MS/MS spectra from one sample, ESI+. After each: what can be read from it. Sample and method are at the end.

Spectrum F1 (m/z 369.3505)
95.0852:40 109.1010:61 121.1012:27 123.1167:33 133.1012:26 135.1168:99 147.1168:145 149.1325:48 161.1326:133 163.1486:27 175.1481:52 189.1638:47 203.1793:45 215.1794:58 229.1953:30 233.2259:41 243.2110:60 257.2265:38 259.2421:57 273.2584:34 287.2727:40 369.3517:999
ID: Composition C27H45+; not identified further. Likely class: Steroids and steroid derivatives. Estimated probability 1.00. Retention time: 34.3 min.
Peak assignments: m/z 95.0852 C7H11+; m/z 109.1010 C8H13+; m/z 121.1012 C9H13+; m/z 123.1167 C9H15+; m/z 133.1012 C10H13+; m/z 135.1168 C10H15+; m/z 147.1168 C11H15+; m/z 149.1325 C11H17+; m/z 161.1326 C12H17+; m/z 163.1486 C12H19+; m/z 175.1481 C13H19+; m/z 189.1638 C14H21+; m/z 203.1793 C15H23+; m/z 215.1794 C16H23+; m/z 229.1953 C17H25+; m/z 233.2259 C17H29+; m/z 243.2110 C18H27+; m/z 257.2265 C19H29+; m/z 259.2421 C19H31+; m/z 273.2584 C20H33+ (loss of C7H12); m/z 287.2727 C21H35+ (loss of C6H10); m/z 369.3517 C27H45+ precursor

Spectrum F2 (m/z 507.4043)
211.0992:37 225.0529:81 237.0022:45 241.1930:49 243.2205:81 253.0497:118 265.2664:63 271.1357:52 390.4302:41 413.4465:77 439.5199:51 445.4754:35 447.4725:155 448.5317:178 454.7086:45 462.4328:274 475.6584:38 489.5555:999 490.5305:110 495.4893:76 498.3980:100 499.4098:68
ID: Unknown. Retention time: 47.0 min.

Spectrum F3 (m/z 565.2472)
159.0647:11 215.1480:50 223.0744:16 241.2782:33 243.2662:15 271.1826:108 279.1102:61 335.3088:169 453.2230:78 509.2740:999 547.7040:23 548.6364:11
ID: No annotation. Retention time: 36.8 min.

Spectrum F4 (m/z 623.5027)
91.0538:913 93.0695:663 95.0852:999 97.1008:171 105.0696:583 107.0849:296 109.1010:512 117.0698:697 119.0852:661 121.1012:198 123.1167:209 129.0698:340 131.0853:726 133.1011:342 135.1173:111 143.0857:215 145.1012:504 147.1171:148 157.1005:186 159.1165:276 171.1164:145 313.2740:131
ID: Likely formula C41H68O5 ([M+H-H2O]+, ion C41H67O4+). Likely class: Glycerolipids. Estimated probability 0.96. Retention time: 41.1 min.
Peak assignments: m/z 91.0538 C7H7+; m/z 93.0695 C7H9+; m/z 95.0852 C7H11+; m/z 97.1008 C7H13+; m/z 105.0696 C8H9+; m/z 107.0849 C8H11+; m/z 109.1010 C8H13+; m/z 117.0698 C9H9+; m/z 119.0852 C9H11+; m/z 121.1012 C9H13+; m/z 123.1167 C9H15+; m/z 129.0698 C10H9+; m/z 131.0853 C10H11+; m/z 133.1011 C10H13+; m/z 135.1173 C10H15+; m/z 143.0857 C11H11+; m/z 145.1012 C11H13+; m/z 147.1171 C11H15+; m/z 157.1005 C12H13+; m/z 159.1165 C12H15+; m/z 171.1164 C13H15+; m/z 313.2740 C19H37O3+

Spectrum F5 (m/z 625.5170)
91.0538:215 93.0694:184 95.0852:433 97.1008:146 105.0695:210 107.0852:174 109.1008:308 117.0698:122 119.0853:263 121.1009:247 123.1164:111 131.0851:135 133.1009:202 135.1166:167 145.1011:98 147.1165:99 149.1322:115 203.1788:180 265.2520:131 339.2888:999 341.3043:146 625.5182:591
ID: Likely formula C41H70O5 ([M+H-H2O]+, ion C41H69O4+). Likely class: Glycerolipids. Estimated probability 0.98. Retention time: 45.4 min.
Peak assignments: m/z 91.0538 C7H7+; m/z 93.0694 C7H9+; m/z 95.0852 C7H11+; m/z 97.1008 C7H13+; m/z 105.0695 C8H9+; m/z 107.0852 C8H11+; m/z 109.1008 C8H13+; m/z 117.0698 C9H9+; m/z 119.0853 C9H11+; m/z 121.1009 C9H13+; m/z 123.1164 C9H15+; m/z 131.0851 C10H11+; m/z 133.1009 C10H13+; m/z 135.1166 C10H15+; m/z 145.1011 C11H13+; m/z 147.1165 C11H15+; m/z 149.1322 C11H17+; m/z 203.1788 C15H23+; m/z 265.2520 C18H33O+; m/z 339.2888 C21H39O3+; m/z 341.3043 C21H41O3+; m/z 625.5182 C41H69O4+ precursor

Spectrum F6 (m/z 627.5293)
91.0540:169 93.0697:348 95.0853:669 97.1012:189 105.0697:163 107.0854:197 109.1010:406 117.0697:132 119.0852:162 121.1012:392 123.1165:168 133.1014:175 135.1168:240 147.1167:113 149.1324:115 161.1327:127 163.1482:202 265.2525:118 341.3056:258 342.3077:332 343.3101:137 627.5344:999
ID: Likely formula C41H72O5 ([M+H-H2O]+, ion C41H71O4+). Likely class: Glycerolipids. Estimated probability 0.94. Retention time: 46.0 min.
Peak assignments: m/z 91.0540 C7H7+; m/z 93.0697 C7H9+; m/z 95.0853 C7H11+; m/z 97.1012 C7H13+; m/z 105.0697 C8H9+; m/z 107.0854 C8H11+; m/z 109.1010 C8H13+; m/z 117.0697 C9H9+; m/z 119.0852 C9H11+; m/z 121.1012 C9H13+; m/z 123.1165 C9H15+; m/z 133.1014 C10H13+; m/z 135.1168 C10H15+; m/z 147.1167 C11H15+; m/z 149.1324 C11H17+; m/z 161.1327 C12H17+; m/z 163.1482 C12H19+; m/z 265.2525 C18H33O+; m/z 341.3056 C21H41O3+; m/z 627.5344 C41H71O4+ precursor

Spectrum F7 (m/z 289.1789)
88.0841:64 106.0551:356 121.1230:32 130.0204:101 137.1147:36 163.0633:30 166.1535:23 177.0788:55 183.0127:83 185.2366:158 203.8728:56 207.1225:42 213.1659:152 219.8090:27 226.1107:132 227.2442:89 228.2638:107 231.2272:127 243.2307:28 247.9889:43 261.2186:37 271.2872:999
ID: No confident match or formula. Retention time: 46.4 min.

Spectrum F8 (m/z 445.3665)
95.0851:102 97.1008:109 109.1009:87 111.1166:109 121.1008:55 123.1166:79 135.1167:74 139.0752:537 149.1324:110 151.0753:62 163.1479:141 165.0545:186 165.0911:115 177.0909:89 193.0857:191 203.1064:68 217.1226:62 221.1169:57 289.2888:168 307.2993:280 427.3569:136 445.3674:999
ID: Composition C29H49O3+; not identified further. Estimated probability 0.91. Retention time: 41.0 min.
Peak assignments: m/z 95.0851 C7H11+; m/z 97.1008 C7H13+; m/z 109.1009 C8H13+; m/z 111.1166 C8H15+; m/z 121.1008 C9H13+; m/z 123.1166 C9H15+; m/z 135.1167 C10H15+; m/z 139.0752 C8H11O2+; m/z 149.1324 C11H17+; m/z 151.0753 C9H11O2+; m/z 163.1479 C12H19+; m/z 165.0545 C9H9O3+; m/z 165.0911 C10H13O2+; m/z 177.0909 C11H13O2+; m/z 193.0857 C11H13O3+; m/z 203.1064 C13H15O2+; m/z 217.1226 C14H17O2+; m/z 221.1169 C13H17O3+; m/z 289.2888 C21H37+; m/z 307.2993 C21H39O+; m/z 427.3569 C29H47O2+ (loss of H2O); m/z 445.3674 C29H49O3+ precursor

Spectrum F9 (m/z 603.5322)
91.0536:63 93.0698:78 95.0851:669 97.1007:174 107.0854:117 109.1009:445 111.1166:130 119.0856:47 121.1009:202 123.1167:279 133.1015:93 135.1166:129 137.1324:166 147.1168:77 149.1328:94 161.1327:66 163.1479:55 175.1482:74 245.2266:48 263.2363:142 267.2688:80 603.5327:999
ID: Likely formula C39H72O5 ([M+H-H2O]+, ion C39H71O4+). Likely class: Glycerolipids. Estimated probability 0.91. Retention time: 45.1 min.
Peak assignments: m/z 91.0536 C7H7+; m/z 93.0698 C7H9+; m/z 95.0851 C7H11+; m/z 97.1007 C7H13+; m/z 107.0854 C8H11+; m/z 109.1009 C8H13+; m/z 111.1166 C8H15+; m/z 119.0856 C9H11+; m/z 121.1009 C9H13+; m/z 123.1167 C9H15+; m/z 133.1015 C10H13+; m/z 135.1166 C10H15+; m/z 137.1324 C10H17+; m/z 147.1168 C11H15+; m/z 149.1328 C11H17+; m/z 161.1327 C12H17+; m/z 163.1479 C12H19+; m/z 175.1482 C13H19+; m/z 245.2266 C18H29+; m/z 263.2363 C18H31O+; m/z 267.2688 C18H35O+; m/z 603.5327 C39H71O4+ precursor

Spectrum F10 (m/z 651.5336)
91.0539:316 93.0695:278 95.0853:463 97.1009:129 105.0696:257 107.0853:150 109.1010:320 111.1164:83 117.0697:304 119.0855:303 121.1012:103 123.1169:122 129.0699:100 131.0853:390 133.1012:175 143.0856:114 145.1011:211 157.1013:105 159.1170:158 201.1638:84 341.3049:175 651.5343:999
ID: Likely formula C43H72O5 ([M+H-H2O]+, ion C43H71O4+). Likely class: Glycerolipids. Estimated probability 0.95. Retention time: 43.7 min.
Peak assignments: m/z 91.0539 C7H7+; m/z 93.0695 C7H9+; m/z 95.0853 C7H11+; m/z 97.1009 C7H13+; m/z 105.0696 C8H9+; m/z 107.0853 C8H11+; m/z 109.1010 C8H13+; m/z 111.1164 C8H15+; m/z 117.0697 C9H9+; m/z 119.0855 C9H11+; m/z 121.1012 C9H13+; m/z 123.1169 C9H15+; m/z 129.0699 C10H9+; m/z 131.0853 C10H11+; m/z 133.1012 C10H13+; m/z 143.0856 C11H11+; m/z 145.1011 C11H13+; m/z 157.1013 C12H13+; m/z 159.1170 C12H15+; m/z 201.1638 C15H21+; m/z 341.3049 C21H41O3+; m/z 651.5343 C43H71O4+ precursor

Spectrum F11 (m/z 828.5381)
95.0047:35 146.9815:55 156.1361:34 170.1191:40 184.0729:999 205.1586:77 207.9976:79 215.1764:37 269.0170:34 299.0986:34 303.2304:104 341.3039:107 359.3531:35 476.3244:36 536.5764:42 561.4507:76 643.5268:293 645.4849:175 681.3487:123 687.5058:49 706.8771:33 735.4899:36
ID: [M+H]+ of PS 38:4;O, C44H78NO11P. Estimated probability 0.90. Retention time: 36.0 min.
Peak assignments: m/z 184.0729 C5H15NO4P+; m/z 205.1586 C14H21O+; m/z 303.2304 C20H31O2+; m/z 341.3039 C21H41O3+; m/z 536.5764 C36H74NO+; m/z 561.4507 C35H61O5+; m/z 643.5268 C41H71O5+

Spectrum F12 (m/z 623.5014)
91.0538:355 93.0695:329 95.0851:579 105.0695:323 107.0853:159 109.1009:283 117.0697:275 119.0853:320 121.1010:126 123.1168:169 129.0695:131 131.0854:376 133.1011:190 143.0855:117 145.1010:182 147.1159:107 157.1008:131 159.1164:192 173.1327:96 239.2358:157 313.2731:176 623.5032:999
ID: Likely formula C41H68O5 ([M+H-H2O]+, ion C41H67O4+). Likely class: Glycerolipids. Estimated probability 0.96. Retention time: 42.0 min.
Peak assignments: m/z 91.0538 C7H7+; m/z 93.0695 C7H9+; m/z 95.0851 C7H11+; m/z 105.0695 C8H9+; m/z 107.0853 C8H11+; m/z 109.1009 C8H13+; m/z 117.0697 C9H9+; m/z 119.0853 C9H11+; m/z 121.1010 C9H13+; m/z 123.1168 C9H15+; m/z 129.0695 C10H9+; m/z 131.0854 C10H11+; m/z 133.1011 C10H13+; m/z 143.0855 C11H11+; m/z 145.1010 C11H13+; m/z 147.1159 C11H15+; m/z 157.1008 C12H13+; m/z 159.1164 C12H15+; m/z 173.1327 C13H17+; m/z 239.2358 C16H31O+; m/z 313.2731 C19H37O3+; m/z 623.5032 C41H67O4+ precursor

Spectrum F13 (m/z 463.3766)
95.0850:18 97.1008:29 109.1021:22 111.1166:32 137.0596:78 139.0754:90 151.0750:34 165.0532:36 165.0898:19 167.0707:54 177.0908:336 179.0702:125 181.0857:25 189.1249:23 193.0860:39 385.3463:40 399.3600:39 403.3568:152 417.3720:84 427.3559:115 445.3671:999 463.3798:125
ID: Likely formula C29H50O4 ([M+H]+, ion C29H51O4+). Estimated probability 0.87. Retention time: 28.3 min.
Peak assignments: m/z 137.0596 C8H9O2+; m/z 139.0754 C8H11O2+; m/z 167.0707 C9H11O3+; m/z 177.0908 C11H13O2+; m/z 179.0702 C10H11O3+; m/z 403.3568 C27H47O2+ (loss of C2H4O2); m/z 417.3720 C28H49O2+ (loss of CH2O2); m/z 427.3559 C29H47O2+ (loss of 2 H2O); m/z 445.3671 C29H49O3+ (loss of H2O); m/z 463.3798 C29H51O4+ precursor
Possible structures for C29H50O4 [M+H]+ (probability): 12% CC1=C(C)C(=O)C2(CCC(C)(O)CCCC(C)CCCC(C)CCCC(C)C)OC2(C)C1=O; 11% Alpha-Tocospiro A, CC(=O)C1(O)C(C)=C(C)C(=O)C12CCC(C)(CCCC(C)CCCC(C)CCCC(C)C)O2; 11% CC1=C(CCC(C)(O)CCCC(C)CCCC(C)CCCC(C)C)C(=O)C2(C)OC2(C)C1=O; 5% CC(=O)C12OC(C)(CCCC(C)CCCC(C)CCCC(C)C)CCC1(O)C(=O)C(C)=C2C; 3% CC1=C2CCC(C)(CCCC(C)CCCC(C)CCCC(C)C)OC23OC3(C)C(C)(O)C1=O; 58% something else

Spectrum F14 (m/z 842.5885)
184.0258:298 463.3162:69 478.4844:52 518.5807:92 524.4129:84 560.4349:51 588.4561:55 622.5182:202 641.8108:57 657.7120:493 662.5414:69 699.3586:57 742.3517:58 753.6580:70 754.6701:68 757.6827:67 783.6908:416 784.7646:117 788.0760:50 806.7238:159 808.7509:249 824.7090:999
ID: No confident match or formula. Retention time: 45.5 min.

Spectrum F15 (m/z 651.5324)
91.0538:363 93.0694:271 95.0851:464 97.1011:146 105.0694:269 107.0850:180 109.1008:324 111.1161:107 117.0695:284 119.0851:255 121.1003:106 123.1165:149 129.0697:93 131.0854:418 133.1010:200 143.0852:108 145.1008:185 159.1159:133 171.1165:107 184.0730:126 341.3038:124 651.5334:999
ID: Likely formula C43H72O5 ([M+H-H2O]+, ion C43H71O4+). Likely class: Glycerolipids. Estimated probability 0.94. Retention time: 42.7 min.
Peak assignments: m/z 91.0538 C7H7+; m/z 93.0694 C7H9+; m/z 95.0851 C7H11+; m/z 97.1011 C7H13+; m/z 105.0694 C8H9+; m/z 107.0850 C8H11+; m/z 109.1008 C8H13+; m/z 111.1161 C8H15+; m/z 117.0695 C9H9+; m/z 119.0851 C9H11+; m/z 121.1003 C9H13+; m/z 123.1165 C9H15+; m/z 129.0697 C10H9+; m/z 131.0854 C10H11+; m/z 133.1010 C10H13+; m/z 143.0852 C11H11+; m/z 145.1008 C11H13+; m/z 159.1159 C12H15+; m/z 171.1165 C13H15+; m/z 184.0730 C9H12O4+•; m/z 341.3038 C21H41O3+; m/z 651.5334 C43H71O4+ precursor

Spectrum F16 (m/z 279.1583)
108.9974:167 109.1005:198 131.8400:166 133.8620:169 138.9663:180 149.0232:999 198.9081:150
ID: Likely formula C16H22O4 ([M+H]+, ion C16H23O4+). Likely class: Benzene and substituted derivatives. Estimated probability 0.96. Retention time: 30.4 min.
Peak assignments: m/z 109.1005 C8H13+; m/z 149.0232 C8H5O3+
Possible structures for C16H22O4 [M+H]+ (probability): 30% Dibutyl phthalate, CCCCOC(=O)c1ccccc1C(=O)OCCCC; 4% Octyl hydrogen phthalate, CCCCCCCCOC(=O)c1ccccc1C(=O)O; 4% Diisobutyl phthalate, CC(C)COC(=O)c1ccccc1C(=O)OCC(C)C; 62% something else

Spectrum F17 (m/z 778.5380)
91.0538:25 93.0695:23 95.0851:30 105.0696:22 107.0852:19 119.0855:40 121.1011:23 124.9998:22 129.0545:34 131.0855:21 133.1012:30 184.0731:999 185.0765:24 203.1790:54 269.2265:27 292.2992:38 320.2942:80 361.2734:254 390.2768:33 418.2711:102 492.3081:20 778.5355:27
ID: phosphatidylcholine; PC 36:6; C44H76NO8P; [M+H]+. Retention time: 46.5 min.
Peak assignments: m/z 184.0731 C5H15NO4P+; m/z 203.1790 C15H23+; m/z 320.2942 C21H38NO+; m/z 361.2734 C23H37O3+; m/z 418.2711 C21H41NO5P+; m/z 778.5355 C44H77NO8P+ precursor

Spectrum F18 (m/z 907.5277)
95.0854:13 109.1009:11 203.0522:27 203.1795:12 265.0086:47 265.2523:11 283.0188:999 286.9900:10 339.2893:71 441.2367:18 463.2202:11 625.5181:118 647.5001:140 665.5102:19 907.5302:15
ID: Likely formula C47H81O13P ([M+Na]+, ion C47H81NaO13P+). Likely class: Glycerophospholipids. Estimated probability 0.98. Retention time: 43.6 min.
Peak assignments: m/z 265.0086 C6H11NaO8P+; m/z 283.0188 C6H13NaO9P+; m/z 339.2893 C21H39O3+; m/z 907.5302 C47H81NaO13P+ precursor

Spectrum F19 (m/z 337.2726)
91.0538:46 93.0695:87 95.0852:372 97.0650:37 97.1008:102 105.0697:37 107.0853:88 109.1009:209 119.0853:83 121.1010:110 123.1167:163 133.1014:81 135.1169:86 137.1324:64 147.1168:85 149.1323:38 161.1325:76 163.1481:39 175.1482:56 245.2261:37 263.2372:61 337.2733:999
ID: Composition C21H37O3+; not identified further. Estimated probability 1.00. Retention time: 36.2 min.
Peak assignments: m/z 91.0538 C7H7+; m/z 93.0695 C7H9+; m/z 95.0852 C7H11+; m/z 97.0650 C6H9O+; m/z 97.1008 C7H13+; m/z 105.0697 C8H9+; m/z 107.0853 C8H11+; m/z 109.1009 C8H13+; m/z 119.0853 C9H11+; m/z 121.1010 C9H13+; m/z 123.1167 C9H15+; m/z 133.1014 C10H13+; m/z 135.1169 C10H15+; m/z 137.1324 C10H17+; m/z 147.1168 C11H15+; m/z 149.1323 C11H17+; m/z 161.1325 C12H17+; m/z 163.1481 C12H19+; m/z 175.1482 C13H19+; m/z 245.2261 C18H29+ (loss of C3H8O3); m/z 263.2372 C18H31O+ (loss of C3H6O2); m/z 337.2733 C21H37O3+ precursor

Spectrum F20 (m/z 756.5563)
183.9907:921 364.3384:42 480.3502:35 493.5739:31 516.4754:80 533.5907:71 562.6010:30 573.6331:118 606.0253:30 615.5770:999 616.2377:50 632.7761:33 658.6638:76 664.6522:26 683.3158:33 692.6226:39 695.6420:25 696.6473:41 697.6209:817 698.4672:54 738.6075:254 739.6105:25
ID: No annotation. Retention time: 39.8 min.

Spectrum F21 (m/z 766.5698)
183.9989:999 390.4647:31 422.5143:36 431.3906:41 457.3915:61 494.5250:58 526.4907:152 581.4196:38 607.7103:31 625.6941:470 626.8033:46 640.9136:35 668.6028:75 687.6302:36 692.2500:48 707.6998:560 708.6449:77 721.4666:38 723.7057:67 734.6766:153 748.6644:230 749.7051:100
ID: Not annotated. Retention time: 35.4 min.

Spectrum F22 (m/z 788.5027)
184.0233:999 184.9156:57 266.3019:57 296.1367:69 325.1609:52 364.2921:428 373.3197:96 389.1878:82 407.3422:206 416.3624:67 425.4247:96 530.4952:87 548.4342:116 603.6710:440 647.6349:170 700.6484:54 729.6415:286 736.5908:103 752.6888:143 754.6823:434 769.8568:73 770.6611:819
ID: No annotation. Retention time: 28.6 min.

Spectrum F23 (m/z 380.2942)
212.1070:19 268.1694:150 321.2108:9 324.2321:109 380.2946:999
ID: Likely formula C26H37NO ([M+H]+, ion C26H38NO+). Estimated probability 0.92. Retention time: 26.9 min.
Peak assignments: m/z 212.1070 C14H14NO+; m/z 268.1694 C18H22NO+; m/z 324.2321 C22H30NO+ (loss of C4H8); m/z 380.2946 C26H38NO+ precursor
Possible structures for C26H37NO [M+H]+ (probability): 22% 2-phenyl-N-(2,4,6-tritert-butylphenyl)acetamide, CC(C)(C)c1cc(C(C)(C)C)c(NC(=O)Cc2ccccc2)c(C(C)(C)C)c1; 4% Cc1ccc(C(=O)Nc2c(C(C)(C)C)cc(C(C)(C)C)cc2C(C)(C)C)cc1 (in silico); 74% something else

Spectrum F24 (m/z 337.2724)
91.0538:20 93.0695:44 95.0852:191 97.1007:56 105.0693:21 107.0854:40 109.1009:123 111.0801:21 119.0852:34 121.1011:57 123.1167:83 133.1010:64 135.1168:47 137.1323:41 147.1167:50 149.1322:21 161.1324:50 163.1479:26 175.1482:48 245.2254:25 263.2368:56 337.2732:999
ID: Composition C21H37O3+; not identified further. Estimated probability 1.00. Retention time: 41.6 min.
Peak assignments: m/z 91.0538 C7H7+; m/z 93.0695 C7H9+; m/z 95.0852 C7H11+; m/z 97.1007 C7H13+; m/z 105.0693 C8H9+; m/z 107.0854 C8H11+; m/z 109.1009 C8H13+; m/z 111.0801 C7H11O+; m/z 119.0852 C9H11+; m/z 121.1011 C9H13+; m/z 123.1167 C9H15+; m/z 133.1010 C10H13+; m/z 135.1168 C10H15+; m/z 137.1323 C10H17+; m/z 147.1167 C11H15+; m/z 149.1322 C11H17+; m/z 161.1324 C12H17+; m/z 163.1479 C12H19+; m/z 175.1482 C13H19+; m/z 245.2254 C18H29+ (loss of C3H8O3); m/z 263.2368 C18H31O+ (loss of C3H6O2); m/z 337.2732 C21H37O3+ precursor

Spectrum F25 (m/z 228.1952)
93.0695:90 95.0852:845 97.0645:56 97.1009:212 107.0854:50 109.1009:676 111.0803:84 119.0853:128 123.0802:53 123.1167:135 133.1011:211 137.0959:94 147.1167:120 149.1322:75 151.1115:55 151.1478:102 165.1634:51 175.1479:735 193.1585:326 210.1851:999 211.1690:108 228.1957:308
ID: Composition C13H26NO2+; not identified further. Likely class: Fatty Acyls. Estimated probability 1.00. Retention time: 27.8 min.
Peak assignments: m/z 93.0695 C7H9+; m/z 95.0852 C7H11+; m/z 97.0645 C6H9O+; m/z 97.1009 C7H13+; m/z 107.0854 C8H11+; m/z 109.1009 C8H13+; m/z 111.0803 C7H11O+; m/z 119.0853 C9H11+; m/z 123.0802 C8H11O+; m/z 123.1167 C9H15+; m/z 133.1011 C10H13+ (loss of C3H13NO2); m/z 147.1167 C11H15+ (loss of C2H11NO2); m/z 149.1322 C11H17+ (loss of C2H9NO2); m/z 151.1115 C10H15O+ (loss of C3H11NO); m/z 151.1478 C11H19+ (loss of C2H7NO2); m/z 165.1634 C12H21+ (loss of CH5NO2); m/z 175.1479 C13H19+ (loss of 2 H2O + NH3); m/z 193.1585 C13H21O+ (loss of H2O + NH3); m/z 210.1851 C13H24NO+ (loss of H2O); m/z 211.1690 C13H23O2+ (loss of NH3); m/z 228.1957 C13H26NO2+ precursor

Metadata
Source: Papio anubis
MS platform: LTQ Orbitrap Velos (Thermo Scientific)
Study design: Study of how moderate maternal nutrient restriction causing intrauterine growth restriction affects fetal baboon cardiac tissue. Lipidomics of fetal heart tissue was done, with fetuses from control-fed or 70% diet-restricted mothers.
Material: fetal cardiac tissue
Dataset: MetaboLights MTBLS426 - GNPS Sexual dimorphism in the fetal cardiac response to maternal nutrient restriction.
Keywords: Papio anubis
Repository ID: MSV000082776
